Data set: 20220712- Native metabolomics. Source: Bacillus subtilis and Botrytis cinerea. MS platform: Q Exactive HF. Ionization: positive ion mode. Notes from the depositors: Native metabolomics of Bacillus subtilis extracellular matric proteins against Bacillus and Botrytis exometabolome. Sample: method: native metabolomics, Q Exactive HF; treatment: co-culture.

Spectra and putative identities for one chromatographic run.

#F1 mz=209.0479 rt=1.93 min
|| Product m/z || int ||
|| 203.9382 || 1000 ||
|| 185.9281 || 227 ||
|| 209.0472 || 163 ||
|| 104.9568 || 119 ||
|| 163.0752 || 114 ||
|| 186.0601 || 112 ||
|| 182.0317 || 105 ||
Unknown.

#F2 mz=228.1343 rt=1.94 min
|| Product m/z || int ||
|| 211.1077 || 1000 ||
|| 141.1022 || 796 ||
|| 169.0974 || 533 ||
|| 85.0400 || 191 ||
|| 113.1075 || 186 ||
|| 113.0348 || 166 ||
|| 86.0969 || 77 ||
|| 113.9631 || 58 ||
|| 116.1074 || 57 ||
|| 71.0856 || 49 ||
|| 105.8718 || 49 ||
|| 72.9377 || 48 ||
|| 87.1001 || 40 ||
Ion C10H18N3O3+, likely [M+H]+ of C10H17N3O3; structure open. Likely class: Carboxylic acids and derivatives.
Chance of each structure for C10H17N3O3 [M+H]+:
- Cordycedipeptide A, CCC(C)C1NC(=O)C(CC(N)=O)NC1=O, p=0.39
- CC(C)CC1NC(=O)C(CC(N)=O)NC1=O, p=0.20
- none of these, p=0.41
Fragment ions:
- 211.1077 = C10H15N2O3+ loss of NH3
- 169.0974 = C8H13N2O2+ loss of C2H5NO
- 141.1022 = C7H13N2O+ loss of C3H5NO2
- 116.1074 = C6H14NO+
- 113.1075 = C6H13N2+
- 113.0348 = C4H5N2O2+
- 86.0969 = C5H12N+
- 85.0400 = C3H5N2O+
- 71.0856 = C5H11+

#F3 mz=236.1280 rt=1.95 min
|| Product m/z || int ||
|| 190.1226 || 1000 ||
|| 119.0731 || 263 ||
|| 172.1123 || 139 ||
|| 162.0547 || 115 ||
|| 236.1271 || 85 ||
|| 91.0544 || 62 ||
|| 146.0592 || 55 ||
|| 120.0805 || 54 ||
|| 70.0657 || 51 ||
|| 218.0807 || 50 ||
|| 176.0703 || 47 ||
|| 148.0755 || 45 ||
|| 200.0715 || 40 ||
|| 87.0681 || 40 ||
Ion C13H18NO3+, likely [M+H]+ of C13H17NO3; structure open. Likely class: Carboxylic acids and derivatives.
Chance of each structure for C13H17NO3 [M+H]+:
- CC(=O)C(C)NC(Cc1ccccc1)C(=O)O (in silico), p=0.19
- none of these, p=0.81
Fragment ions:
- 236.1271 = precursor
- 190.1226 = C12H16NO+ loss of CH2O2
- 176.0703 = C10H10NO2+ loss of C3H8O
- 172.1123 = C12H14N+ loss of CH2O2 + H2O
- 162.0547 = C9H8NO2+ loss of C4H10O
- 148.0755 = C9H10NO+ loss of C4H8O2
- 120.0805 = C8H10N+
- 119.0731 = C8H9N+•
- 91.0544 = C7H7+
- 70.0657 = C4H8N+

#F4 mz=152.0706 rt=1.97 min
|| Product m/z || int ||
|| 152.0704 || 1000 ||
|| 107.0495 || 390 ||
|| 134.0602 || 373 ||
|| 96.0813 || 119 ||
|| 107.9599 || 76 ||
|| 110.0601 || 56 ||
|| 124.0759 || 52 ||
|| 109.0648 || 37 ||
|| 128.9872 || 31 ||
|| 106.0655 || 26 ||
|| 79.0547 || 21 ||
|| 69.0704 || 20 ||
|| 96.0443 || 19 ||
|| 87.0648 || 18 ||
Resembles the [M+H-H2O]+ spectrum of 3,4-dihydroxyphenylglycol (OCC(O)c1ccc(O)c(O)c1, m/z 153.0546); the precursor differs by +HN -O. Ion formula C8H10NO2+. The scaffold is a hypothesis.
Fragment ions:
- 152.0704 = precursor
- 134.0602 = C8H8NO+ loss of H2O
- 124.0759 = C7H10NO+ loss of CO
- 110.0601 = C6H8NO+ loss of C2H2O
- 107.0495 = C7H7O+ loss of CH3NO
- 106.0655 = C7H8N+ loss of CH2O2
- 96.0813 = C6H10N+ loss of C2O2
- 79.0547 = C6H7+ loss of C2H3NO2
- 69.0704 = C5H9+ loss of C3HNO2

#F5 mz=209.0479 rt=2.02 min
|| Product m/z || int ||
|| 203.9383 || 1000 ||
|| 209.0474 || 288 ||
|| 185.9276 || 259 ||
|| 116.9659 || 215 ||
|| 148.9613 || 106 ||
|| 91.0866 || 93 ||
No annotation.

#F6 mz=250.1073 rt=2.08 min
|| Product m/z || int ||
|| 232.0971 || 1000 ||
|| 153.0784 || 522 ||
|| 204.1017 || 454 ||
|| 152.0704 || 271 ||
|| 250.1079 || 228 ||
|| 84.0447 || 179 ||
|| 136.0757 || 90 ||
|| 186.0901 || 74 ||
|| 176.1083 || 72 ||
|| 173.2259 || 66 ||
Ion C13H16NO4+, likely [M+H]+ of C13H15NO4; structure open.
Fragment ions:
- 250.1079 = precursor
- 232.0971 = C13H14NO3+ loss of H2O
- 204.1017 = C12H14NO2+ loss of CH2O2
- 176.1083 = C11H14NO+ loss of C2H2O3
- 153.0784 = C8H11NO2+•
- 152.0704 = C8H10NO2+ loss of C5H6O2
- 136.0757 = C8H10NO+
- 84.0447 = C4H6NO+

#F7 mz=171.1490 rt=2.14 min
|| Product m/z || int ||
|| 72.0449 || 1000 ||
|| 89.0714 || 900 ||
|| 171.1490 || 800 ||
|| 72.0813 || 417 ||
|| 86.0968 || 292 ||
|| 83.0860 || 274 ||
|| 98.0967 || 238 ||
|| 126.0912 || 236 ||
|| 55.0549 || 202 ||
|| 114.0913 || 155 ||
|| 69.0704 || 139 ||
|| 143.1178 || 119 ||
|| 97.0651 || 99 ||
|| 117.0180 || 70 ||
Ion C9H19N2O+, likely [M+H]+ of C9H18N2O; structure open.
Chance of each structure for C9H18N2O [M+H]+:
- 3-Cyclohexyl-1,1-dimethylurea, CN(C)C(=O)NC1CCCCC1, p=0.37
- none of these, p=0.63
Fragment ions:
- 171.1490 = precursor
- 143.1178 = C7H15N2O+ loss of C2H4
- 126.0912 = C7H12NO+ loss of C2H7N
- 114.0913 = C6H12NO+ loss of C3H7N
- 98.0967 = C6H12N+ loss of C3H7NO
- 97.0651 = C6H9O+ loss of C3H10N2
- 89.0714 = C3H9N2O+ loss of C6H10
- 86.0968 = C5H12N+ loss of C4H7NO
- 83.0860 = C6H11+ loss of C3H8N2O
- 72.0813 = C4H10N+ loss of C5H9NO
- 72.0449 = C3H6NO+ loss of C6H13N
- 69.0704 = C5H9+
- 55.0549 = C4H7+

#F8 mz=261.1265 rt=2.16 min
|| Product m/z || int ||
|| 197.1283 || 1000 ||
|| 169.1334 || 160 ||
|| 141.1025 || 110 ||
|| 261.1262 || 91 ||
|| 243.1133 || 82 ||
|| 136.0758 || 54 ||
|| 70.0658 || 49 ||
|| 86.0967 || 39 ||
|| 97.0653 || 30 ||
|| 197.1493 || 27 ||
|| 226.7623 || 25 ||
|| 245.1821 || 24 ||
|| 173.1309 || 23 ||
Ion C11H21N2O3S+, likely [M+H]+ of C11H20N2O3S; structure open. Likely class: Carboxylic acids and derivatives.
Fragment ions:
- 261.1262 = precursor
- 197.1283 = C10H17N2O2+ loss of CH4OS
- 169.1334 = C9H17N2O+ loss of C2H4O2S
- 141.1025 = C7H13N2O+
- 136.0758 = C8H10NO+
- 70.0658 = C4H8N+

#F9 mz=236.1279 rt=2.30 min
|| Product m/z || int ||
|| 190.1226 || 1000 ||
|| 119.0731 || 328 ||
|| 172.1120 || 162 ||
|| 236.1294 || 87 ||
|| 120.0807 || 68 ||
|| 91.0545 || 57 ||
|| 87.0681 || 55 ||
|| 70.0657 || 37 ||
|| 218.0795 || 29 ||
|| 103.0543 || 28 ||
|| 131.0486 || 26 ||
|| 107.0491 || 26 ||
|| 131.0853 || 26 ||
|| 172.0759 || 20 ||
Ion C13H18NO3+, likely [M+H]+ of C13H17NO3; structure open. Likely class: Carboxylic acids and derivatives.
Chance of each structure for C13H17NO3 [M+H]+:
- CC(=O)C(C)NC(Cc1ccccc1)C(=O)O (in silico), p=0.19
- none of these, p=0.81
Fragment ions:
- 236.1294 = precursor
- 190.1226 = C12H16NO+ loss of CH2O2
- 172.1120 = C12H14N+ loss of CH2O2 + H2O
- 120.0807 = C8H10N+
- 119.0731 = C8H9N+•
- 91.0545 = C7H7+

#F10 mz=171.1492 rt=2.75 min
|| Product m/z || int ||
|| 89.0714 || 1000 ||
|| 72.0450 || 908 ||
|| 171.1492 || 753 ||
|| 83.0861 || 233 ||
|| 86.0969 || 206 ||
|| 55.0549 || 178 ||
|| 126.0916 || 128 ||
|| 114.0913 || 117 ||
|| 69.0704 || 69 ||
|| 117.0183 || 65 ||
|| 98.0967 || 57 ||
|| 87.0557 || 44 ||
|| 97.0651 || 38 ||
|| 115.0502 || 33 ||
Ion C9H19N2O+, likely [M+H]+ of C9H18N2O; structure open.
Chance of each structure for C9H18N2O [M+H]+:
- 3-Cyclohexyl-1,1-dimethylurea, CN(C)C(=O)NC1CCCCC1, p=0.37
- none of these, p=0.63
Fragment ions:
- 171.1492 = precursor
- 126.0916 = C7H12NO+ loss of C2H7N
- 114.0913 = C6H12NO+ loss of C3H7N
- 98.0967 = C6H12N+ loss of C3H7NO
- 89.0714 = C3H9N2O+ loss of C6H10
- 87.0557 = C3H7N2O+ loss of C6H12
- 86.0969 = C5H12N+ loss of C4H7NO
- 83.0861 = C6H11+ loss of C3H8N2O
- 72.0450 = C3H6NO+ loss of C6H13N
- 69.0704 = C5H9+
- 55.0549 = C4H7+

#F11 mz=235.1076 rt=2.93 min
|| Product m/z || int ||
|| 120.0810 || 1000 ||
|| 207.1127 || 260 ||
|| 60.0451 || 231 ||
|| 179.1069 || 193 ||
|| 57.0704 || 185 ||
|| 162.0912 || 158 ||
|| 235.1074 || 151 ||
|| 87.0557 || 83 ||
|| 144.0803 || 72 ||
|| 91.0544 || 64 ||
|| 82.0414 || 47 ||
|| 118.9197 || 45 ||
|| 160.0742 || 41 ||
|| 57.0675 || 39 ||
Ion C12H15N2O3+, likely [M+H]+ of C12H14N2O3; structure open. Likely class: Carboxylic acids and derivatives.
Chance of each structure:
- CYCLO(-PHE-SER), O=C1NC(Cc2ccccc2)C(=O)NC1CO as [M+H]+, p=0.39
- cyclo(L-Tyr-Ala), CC1NC(=O)C(Cc2ccc(O)cc2)NC1=O as [M+H]+, p=0.04
- Ser-phe, NC(CO)C(=O)NC(Cc1ccccc1)C(=O)O as [M+H-H2O]+, p=0.04
- none of these, p=0.53
Fragment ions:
- 235.1074 = precursor
- 207.1127 = C11H15N2O2+ loss of CO
- 179.1069 = C11H15O2+ loss of CN2O
- 162.0912 = C10H12NO+ loss of C2H3NO2
- 144.0803 = C10H10N+ loss of C2H5NO3
- 120.0810 = C8H10N+
- 91.0544 = C7H7+
- 87.0557 = C3H7N2O+
- 60.0451 = C2H6NO+
- 57.0704 = C4H9+

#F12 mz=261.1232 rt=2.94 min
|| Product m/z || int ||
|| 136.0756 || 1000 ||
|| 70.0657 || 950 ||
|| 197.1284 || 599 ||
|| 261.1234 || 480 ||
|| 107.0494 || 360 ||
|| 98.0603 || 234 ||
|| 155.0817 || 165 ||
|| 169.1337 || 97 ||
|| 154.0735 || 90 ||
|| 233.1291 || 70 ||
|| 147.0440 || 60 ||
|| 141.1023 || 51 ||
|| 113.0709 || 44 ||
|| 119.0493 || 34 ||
Level 2: cyclo(tyrosyl-prolyl) | C14H16N2O3 | [M+H]+ | O=C1C(Cc2ccc(O)cc2)N=C(O)C2CCCN12 Isomers are not excluded. Class: Organic acids and derivatives > Carboxylic acids and derivatives.
Fragment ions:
- 261.1234 = precursor
- 233.1291 = C13H17N2O2+ loss of CO
- 155.0817 = C7H11N2O2+ (piece *C1N=C(O)C2CCCN2C1=O)
- 147.0440 = C9H7O2+
- 136.0756 = C8H10NO+ tyrosine immonium
- 119.0493 = C8H7O+
- 113.0709 = C5H9N2O+
- 107.0494 = C7H7O+ hydroxybenzyl
- 98.0603 = C5H8NO+
- 70.0657 = C4H8N+ pyrrolinium (proline/pyrrolidine immonium)

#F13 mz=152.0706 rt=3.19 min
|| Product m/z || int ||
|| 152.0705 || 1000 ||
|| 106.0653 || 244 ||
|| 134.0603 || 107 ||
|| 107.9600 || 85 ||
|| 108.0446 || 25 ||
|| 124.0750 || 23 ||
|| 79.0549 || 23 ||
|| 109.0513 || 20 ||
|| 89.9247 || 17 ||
Ion C8H10NO2+, likely [M+H]+ of C8H9NO2; structure open. Likely class: Pyridines and derivatives.
Chance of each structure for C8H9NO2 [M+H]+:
- 2,6-dimethylpyridine-3-carboxylic acid, Cc1ccc(C(=O)O)c(C)n1, p=0.33
- none of these, p=0.67
Fragment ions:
- 152.0705 = precursor
- 134.0603 = C8H8NO+ loss of H2O
- 124.0750 = C7H10NO+ loss of CO
- 108.0446 = C6H6NO+ loss of C2H4O
- 106.0653 = C7H8N+ loss of CH2O2
- 79.0549 = C6H7+ loss of C2H3NO2

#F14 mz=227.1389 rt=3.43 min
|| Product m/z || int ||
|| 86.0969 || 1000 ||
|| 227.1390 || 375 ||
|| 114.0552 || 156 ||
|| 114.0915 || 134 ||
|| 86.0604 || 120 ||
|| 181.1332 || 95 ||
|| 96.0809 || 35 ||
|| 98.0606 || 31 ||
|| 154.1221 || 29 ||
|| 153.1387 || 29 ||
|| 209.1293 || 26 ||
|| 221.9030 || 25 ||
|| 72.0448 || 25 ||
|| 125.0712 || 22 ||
Ion C11H19N2O3+, likely [M+H]+ of C11H18N2O3; structure open. Likely class: Carboxylic acids and derivatives.
Chance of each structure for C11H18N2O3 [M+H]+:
- CC(C)CC1NC(=O)C2C(O)CCN2C1=O, p=0.27
- cyclo(L-Leu-L-4-Hyp), CC(C)CC1NC(=O)C2CC(O)CN2C1=O, p=0.12
- cyclo(2-Hydroxy-Pro-Leu), CC(C)CC1NC(=O)C2(O)CCCN2C1=O, p=0.09
- CCC(C)C1NC(=O)C2C(O)CCN2C1=O, p=0.06
- CC(C)CC1N=C(O)C2CCC(O)N2C1=O, p=0.06
- none of these, p=0.40
Fragment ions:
- 227.1390 = precursor
- 181.1332 = C10H17N2O+ loss of CH2O2
- 114.0915 = C6H12NO+
- 114.0552 = C5H8NO2+
- 86.0969 = C5H12N+
- 86.0604 = C4H8NO+

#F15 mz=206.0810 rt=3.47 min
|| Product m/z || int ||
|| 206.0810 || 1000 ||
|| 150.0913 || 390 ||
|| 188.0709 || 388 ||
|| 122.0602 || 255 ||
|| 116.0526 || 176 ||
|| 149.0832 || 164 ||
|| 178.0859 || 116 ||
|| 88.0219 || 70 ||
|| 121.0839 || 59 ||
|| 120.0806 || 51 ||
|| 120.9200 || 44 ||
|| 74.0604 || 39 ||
The ion is C11H12NO3+.
Chance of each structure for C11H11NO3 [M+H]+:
- C#CCCC(=O)Nc1c(O)cccc1O (in silico), p=0.16
- none of these, p=0.84
Fragment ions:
- 206.0810 = precursor
- 188.0709 = C11H10NO2+ loss of H2O
- 178.0859 = C10H12NO2+ loss of CO
- 150.0913 = C9H12NO+ loss of C2O2
- 149.0832 = C9H11NO+•
- 122.0602 = C7H8NO+ loss of C4H4O2
- 120.0806 = C8H10N+ loss of C3H2O3
- 74.0604 = C3H8NO+

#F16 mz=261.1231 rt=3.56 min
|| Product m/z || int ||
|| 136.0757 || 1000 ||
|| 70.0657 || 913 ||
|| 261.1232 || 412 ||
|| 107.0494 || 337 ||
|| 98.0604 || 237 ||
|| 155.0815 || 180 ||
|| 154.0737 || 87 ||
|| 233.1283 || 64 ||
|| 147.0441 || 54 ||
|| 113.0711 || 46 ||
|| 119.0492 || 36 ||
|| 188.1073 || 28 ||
cyclo(tyrosyl-prolyl), C14H16N2O3, [M+H]+, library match (level 2). SMILES c1(CC2N=C(O)C3CCCN3C2=O)ccc(O)cc1. Belongs to Carboxylic acids and derivatives.
Fragment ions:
- 261.1232 = precursor
- 233.1283 = C13H17N2O2+ loss of CO
- 188.1073 = C12H14NO+ loss of C2H3NO2
- 155.0815 = C7H11N2O2+ (piece *C1N=C(O)C2CCCN2C1=O)
- 147.0441 = C9H7O2+
- 136.0757 = C8H10NO+ tyrosine immonium
- 119.0492 = C8H7O+
- 113.0711 = C5H9N2O+
- 107.0494 = C7H7O+ hydroxybenzyl
- 98.0604 = C5H8NO+
- 70.0657 = C4H8N+ pyrrolinium (proline/pyrrolidine immonium)

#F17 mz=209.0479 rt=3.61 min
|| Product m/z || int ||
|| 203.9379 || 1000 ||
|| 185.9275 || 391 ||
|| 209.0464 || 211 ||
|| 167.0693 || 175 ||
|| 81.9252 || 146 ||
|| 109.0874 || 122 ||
Unknown.

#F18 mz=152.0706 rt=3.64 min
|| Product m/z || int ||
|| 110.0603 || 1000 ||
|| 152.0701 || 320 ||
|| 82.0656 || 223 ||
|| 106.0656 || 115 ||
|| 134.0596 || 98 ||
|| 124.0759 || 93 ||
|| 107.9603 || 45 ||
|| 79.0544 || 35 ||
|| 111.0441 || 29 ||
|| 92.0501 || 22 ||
Level 3: C8H9NO2 | [M+H]+ | Acetaminophen or isomer | CC(=O)Nc1ccc(O)cc1 Ambiguous: 2-Acetamidophenol (CC(=O)Nc1ccccc1O) fits too. Class: Phenols.
Fragment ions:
- 152.0701 = precursor
- 134.0596 = C8H8NO+ loss of H2O
- 111.0441 = C6H7O2+ loss of C2H3N
- 110.0603 = C6H8NO+ loss of C2H2O
- 92.0501 = C6H6N+ loss of C2H4O2
- 82.0656 = C5H8N+ loss of C3H2O2

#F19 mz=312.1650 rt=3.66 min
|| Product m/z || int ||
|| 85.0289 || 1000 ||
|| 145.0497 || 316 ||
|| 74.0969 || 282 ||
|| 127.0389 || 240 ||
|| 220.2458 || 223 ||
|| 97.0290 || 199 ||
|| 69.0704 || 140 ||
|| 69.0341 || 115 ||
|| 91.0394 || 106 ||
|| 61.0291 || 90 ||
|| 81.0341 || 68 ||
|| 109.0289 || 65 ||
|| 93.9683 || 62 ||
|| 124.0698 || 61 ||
The ion is C12H26NO8+.
Fragment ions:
- 145.0497 = C6H9O4+
- 127.0389 = C6H7O3+
- 109.0289 = C6H5O2+
- 97.0290 = C5H5O2+
- 91.0394 = C3H7O3+
- 85.0289 = C4H5O2+
- 81.0341 = C5H5O+
- 69.0704 = C5H9+
- 69.0341 = C4H5O+
- 61.0291 = C2H5O2+

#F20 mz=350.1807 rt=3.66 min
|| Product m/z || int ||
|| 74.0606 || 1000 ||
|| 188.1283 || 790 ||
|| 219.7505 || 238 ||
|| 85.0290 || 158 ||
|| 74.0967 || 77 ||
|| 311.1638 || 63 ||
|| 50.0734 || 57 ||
The ion is C15H28NO8+.
Fragment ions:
- 188.1283 = C9H18NO3+
- 85.0290 = C4H5O2+
- 74.0967 = C4H12N+
- 74.0606 = C3H8NO+

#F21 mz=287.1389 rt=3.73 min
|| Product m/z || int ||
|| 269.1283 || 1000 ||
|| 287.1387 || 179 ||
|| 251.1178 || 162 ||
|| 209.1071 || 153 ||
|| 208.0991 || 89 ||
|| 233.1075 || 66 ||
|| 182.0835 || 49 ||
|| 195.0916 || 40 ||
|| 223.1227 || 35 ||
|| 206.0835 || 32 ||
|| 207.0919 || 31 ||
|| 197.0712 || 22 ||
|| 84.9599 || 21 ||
Ion C16H19N2O3+, likely [M+H]+ of C16H18N2O3; structure open. Likely class: Harmala alkaloids.
Chance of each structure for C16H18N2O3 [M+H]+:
- 5-(9H-pyrido[3,4-b]indol-1-yl)pentane-1,2,5-triol, OCC(O)CCC(O)c1nccc2c1[nH]c1ccccc12 (in silico), p=0.07
- CC(C(O)CO)C(O)c1nccc2c1[nH]c1ccccc12 (in silico), p=0.05
- OCC(O)C(O)CCc1nccc2c1[nH]c1ccccc12 (in silico), p=0.03
- none of these, p=0.85
Fragment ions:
- 287.1387 = precursor
- 269.1283 = C16H17N2O2+ loss of H2O
- 251.1178 = C16H15N2O+ loss of 2 H2O
- 233.1075 = C16H13N2+ loss of 3 H2O
- 209.1071 = C14H13N2+ loss of C2H6O3
- 195.0916 = C13H11N2+ loss of C3H8O3

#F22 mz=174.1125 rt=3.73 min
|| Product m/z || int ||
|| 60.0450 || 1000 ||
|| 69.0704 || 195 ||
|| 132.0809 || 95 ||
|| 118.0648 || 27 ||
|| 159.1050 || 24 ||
Ion C8H16NO3+, likely [M+H]+ of C8H15NO3; structure open. Likely class: Carboxylic acids and derivatives.
Fragment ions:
- 69.0704 = C5H9+
- 60.0450 = C2H6NO+

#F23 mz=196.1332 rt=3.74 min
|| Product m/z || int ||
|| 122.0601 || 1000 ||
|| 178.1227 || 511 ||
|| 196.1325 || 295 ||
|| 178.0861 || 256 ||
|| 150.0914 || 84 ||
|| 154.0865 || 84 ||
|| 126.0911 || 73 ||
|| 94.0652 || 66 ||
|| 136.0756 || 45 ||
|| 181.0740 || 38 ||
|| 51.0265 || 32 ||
The ion is C11H18NO2+.
Fragment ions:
- 196.1325 = precursor
- 178.1227 = C11H16NO+ loss of H2O
- 154.0865 = C8H12NO2+ loss of C3H6
- 150.0914 = C9H12NO+ loss of C2H6O
- 136.0756 = C8H10NO+ loss of C3H8O
- 126.0911 = C7H12NO+ loss of C4H6O
- 122.0601 = C7H8NO+ loss of C4H10O
- 94.0652 = C6H8N+

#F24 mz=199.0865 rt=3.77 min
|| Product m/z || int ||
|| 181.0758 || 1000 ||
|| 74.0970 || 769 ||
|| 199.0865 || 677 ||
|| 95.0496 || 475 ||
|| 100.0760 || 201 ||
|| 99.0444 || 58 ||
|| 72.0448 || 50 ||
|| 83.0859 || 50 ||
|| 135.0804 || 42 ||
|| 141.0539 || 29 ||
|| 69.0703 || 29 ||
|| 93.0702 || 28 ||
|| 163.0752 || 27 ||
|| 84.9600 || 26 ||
Ion C12H11N2O+, likely [M+H]+ of C12H10N2O; structure open.
Chance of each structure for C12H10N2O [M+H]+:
- OCc1nccc2c1[nH]c1ccccc12, p=0.18
- 9H-pyrido[3,4-b]indol-3-ylmethanol, OCc1cc2c(cn1)[nH]c1ccccc12, p=0.09
- none of these, p=0.73
Fragment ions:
- 199.0865 = precursor
- 181.0758 = C12H9N2+ loss of H2O
- 95.0496 = C6H7O+
- 72.0448 = C3H6NO+

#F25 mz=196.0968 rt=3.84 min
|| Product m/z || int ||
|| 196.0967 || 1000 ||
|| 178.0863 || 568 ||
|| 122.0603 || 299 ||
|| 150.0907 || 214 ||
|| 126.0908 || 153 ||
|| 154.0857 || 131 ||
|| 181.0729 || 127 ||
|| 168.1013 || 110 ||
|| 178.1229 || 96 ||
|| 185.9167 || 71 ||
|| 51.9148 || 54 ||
The ion is C10H14NO3+.
Chance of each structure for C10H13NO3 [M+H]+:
- fenacetinol, CCOc1ccc(NC(=O)CO)cc1, p=0.06
- 8a-hydroxy-4,7-dimethyl-2,3-dihydro-1,4-benzoxazin-6-one, CC1=CC2(O)OCCN(C)C2=CC1=O, p=0.06
- none of these, p=0.88
Fragment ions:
- 196.0967 = precursor
- 181.0729 = C9H11NO3+•
- 178.0863 = C10H12NO2+ loss of H2O
- 168.1013 = C9H14NO2+ loss of CO
- 154.0857 = C8H12NO2+ loss of C2H2O
- 150.0907 = C9H12NO+ loss of CH2O2
- 126.0908 = C7H12NO+ loss of C3H2O2
- 122.0603 = C7H8NO+ loss of C3H6O2

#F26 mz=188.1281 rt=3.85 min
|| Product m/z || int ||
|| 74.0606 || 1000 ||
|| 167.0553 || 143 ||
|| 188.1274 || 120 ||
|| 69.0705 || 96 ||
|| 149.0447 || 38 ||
Ion C9H18NO3+, likely [M+H]+ of C9H17NO3; structure open.
Chance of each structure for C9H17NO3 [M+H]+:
- CC(O)C(NC1CCCC1)C(=O)O, p=0.38
- 2-(cyclopentylamino)-3-methoxypropanoic acid, COCC(NC1CCCC1)C(=O)O, p=0.05
- none of these, p=0.57
Fragment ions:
- 188.1274 = precursor
- 74.0606 = C3H8NO+
- 69.0705 = C5H9+

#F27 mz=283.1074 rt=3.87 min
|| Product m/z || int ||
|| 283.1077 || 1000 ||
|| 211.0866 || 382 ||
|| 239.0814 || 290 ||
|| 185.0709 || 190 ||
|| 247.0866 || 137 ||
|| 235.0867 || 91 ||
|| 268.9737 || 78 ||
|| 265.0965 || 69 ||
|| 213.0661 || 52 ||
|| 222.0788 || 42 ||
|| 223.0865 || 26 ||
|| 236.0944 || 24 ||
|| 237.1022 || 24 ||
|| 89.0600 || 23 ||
The ion is C16H15N2O3+.
Fragment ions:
- 283.1077 = precursor
- 247.0866 = C16H11N2O+ loss of 2 H2O
- 239.0814 = C14H11N2O2+ loss of C2H4O
- 237.1022 = C15H13N2O+ loss of CH2O2
- 235.0867 = C15H11N2O+ loss of CH4O2
- 223.0865 = C14H11N2O+ loss of C2H4O2
- 222.0788 = C14H10N2O+•
- 213.0661 = C12H9N2O2+ loss of C4H6O
- 211.0866 = C13H11N2O+ loss of C3H4O2
- 185.0709 = C11H9N2O+ loss of C5H6O2

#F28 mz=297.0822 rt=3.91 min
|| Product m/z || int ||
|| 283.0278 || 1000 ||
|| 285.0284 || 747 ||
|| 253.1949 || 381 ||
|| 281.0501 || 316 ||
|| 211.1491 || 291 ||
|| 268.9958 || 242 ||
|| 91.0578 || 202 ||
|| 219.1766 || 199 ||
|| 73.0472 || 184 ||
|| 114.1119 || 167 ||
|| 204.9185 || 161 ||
Not annotated.

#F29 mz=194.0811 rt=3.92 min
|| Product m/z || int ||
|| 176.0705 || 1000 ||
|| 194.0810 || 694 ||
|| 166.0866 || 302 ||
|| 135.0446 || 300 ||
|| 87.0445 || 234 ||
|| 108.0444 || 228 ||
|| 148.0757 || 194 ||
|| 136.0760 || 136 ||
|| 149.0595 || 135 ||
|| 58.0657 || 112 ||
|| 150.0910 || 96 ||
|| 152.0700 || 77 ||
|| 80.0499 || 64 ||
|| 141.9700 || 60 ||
The ion is C10H12NO3+.
Chance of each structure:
- 4-[2-formyl-5-(hydroxymethyl)pyrrol-1-yl]butanoic acid, O=Cc1ccc(CO)n1CCCC(=O)O as [M+H-H2O]+, p=0.19
- CCC1C(=O)OCc2ccc(C=O)n21 as [M+H]+, p=0.04
- none of these, p=0.77
Fragment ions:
- 194.0810 = precursor
- 176.0705 = C10H10NO2+ loss of H2O
- 166.0866 = C9H12NO2+ loss of CO
- 152.0700 = C8H10NO2+ loss of C2H2O
- 150.0910 = C9H12NO+ loss of CO2
- 149.0595 = C9H9O2+ loss of CH3NO
- 148.0757 = C9H10NO+ loss of CH2O2
- 136.0760 = C8H10NO+ loss of C2H2O2
- 135.0446 = C8H7O2+ loss of C2H5NO
- 108.0444 = C6H6NO+ loss of C4H6O2
- 87.0445 = C4H7O2+
- 80.0499 = C5H6N+
- 58.0657 = C3H8N+

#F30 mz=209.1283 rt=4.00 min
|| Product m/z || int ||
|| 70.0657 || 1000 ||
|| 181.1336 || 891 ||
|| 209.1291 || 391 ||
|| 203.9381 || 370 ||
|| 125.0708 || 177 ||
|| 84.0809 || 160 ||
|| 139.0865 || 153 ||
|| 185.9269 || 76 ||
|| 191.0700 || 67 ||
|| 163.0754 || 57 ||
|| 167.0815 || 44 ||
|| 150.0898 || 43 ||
The ion is C11H17N2O2+. Likely class: Carboxylic acids and derivatives.
Chance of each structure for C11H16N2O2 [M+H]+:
- CC(C)C=C1NC(=O)C2CCCN2C1=O, p=0.17
- none of these, p=0.83
Fragment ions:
- 209.1291 = precursor
- 181.1336 = C10H17N2O+ loss of CO
- 167.0815 = C8H11N2O2+ loss of C3H6
- 163.0754 = C10H11O2+ loss of CH6N2
- 139.0865 = C7H11N2O+ loss of C4H6O
- 125.0708 = C6H9N2O+ loss of C5H8O
- 84.0809 = C5H10N+
- 70.0657 = C4H8N+

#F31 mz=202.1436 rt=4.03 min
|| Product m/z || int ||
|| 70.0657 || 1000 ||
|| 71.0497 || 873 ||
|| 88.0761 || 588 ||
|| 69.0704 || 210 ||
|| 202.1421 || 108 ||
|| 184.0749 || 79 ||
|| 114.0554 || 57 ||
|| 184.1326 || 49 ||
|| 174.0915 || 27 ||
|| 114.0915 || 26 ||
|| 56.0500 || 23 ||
Ion C10H20NO3+, likely [M+H]+ of C10H19NO3; structure open.
Fragment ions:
- 202.1421 = precursor
- 114.0554 = C5H8NO2+ loss of C5H12O
- 88.0761 = C4H10NO+
- 71.0497 = C4H7O+
- 70.0657 = C4H8N+
- 69.0704 = C5H9+

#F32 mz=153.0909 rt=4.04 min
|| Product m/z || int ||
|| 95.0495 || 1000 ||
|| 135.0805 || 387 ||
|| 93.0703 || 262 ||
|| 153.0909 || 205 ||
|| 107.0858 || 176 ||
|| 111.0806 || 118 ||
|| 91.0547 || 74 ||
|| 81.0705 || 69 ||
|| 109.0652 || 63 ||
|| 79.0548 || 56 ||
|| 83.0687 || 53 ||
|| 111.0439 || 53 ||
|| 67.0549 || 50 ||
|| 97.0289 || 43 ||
The ion is C9H13O2+.
Fragment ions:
- 153.0909 = precursor
- 135.0805 = C9H11O+ loss of H2O
- 111.0806 = C7H11O+ loss of C2H2O
- 111.0439 = C6H7O2+ loss of C3H6
- 109.0652 = C7H9O+ loss of C2H4O
- 107.0858 = C8H11+ loss of CH2O2
- 97.0289 = C5H5O2+ loss of C4H8
- 95.0495 = C6H7O+ loss of C3H6O
- 93.0703 = C7H9+ loss of C2H4O2
- 91.0547 = C7H7+ loss of C2H6O2
- 81.0705 = C6H9+ loss of C3H4O2
- 79.0548 = C6H7+ loss of C3H6O2
- 67.0549 = C5H7+ loss of C4H6O2

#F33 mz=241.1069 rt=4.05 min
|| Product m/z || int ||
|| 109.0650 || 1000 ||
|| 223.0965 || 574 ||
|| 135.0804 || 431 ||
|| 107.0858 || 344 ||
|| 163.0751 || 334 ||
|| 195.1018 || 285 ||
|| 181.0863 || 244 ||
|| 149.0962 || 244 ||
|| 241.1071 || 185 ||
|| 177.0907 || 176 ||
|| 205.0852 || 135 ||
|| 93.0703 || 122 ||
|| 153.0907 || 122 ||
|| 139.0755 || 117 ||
Ion C12H17O5+, likely [M+H]+ of C12H16O5; structure open.
Fragment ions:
- 241.1071 = precursor
- 223.0965 = C12H15O4+ loss of H2O
- 195.1018 = C11H15O3+ loss of CH2O2
- 181.0863 = C10H13O3+ loss of C2H4O2
- 177.0907 = C11H13O2+ loss of CH2O2 + H2O
- 163.0751 = C10H11O2+ loss of C2H6O3
- 153.0907 = C9H13O2+ loss of C3H4O3
- 149.0962 = C10H13O+ loss of C2H4O4
- 139.0755 = C8H11O2+
- 135.0804 = C9H11O+
- 109.0650 = C7H9O+
- 107.0858 = C8H11+
- 93.0703 = C7H9+
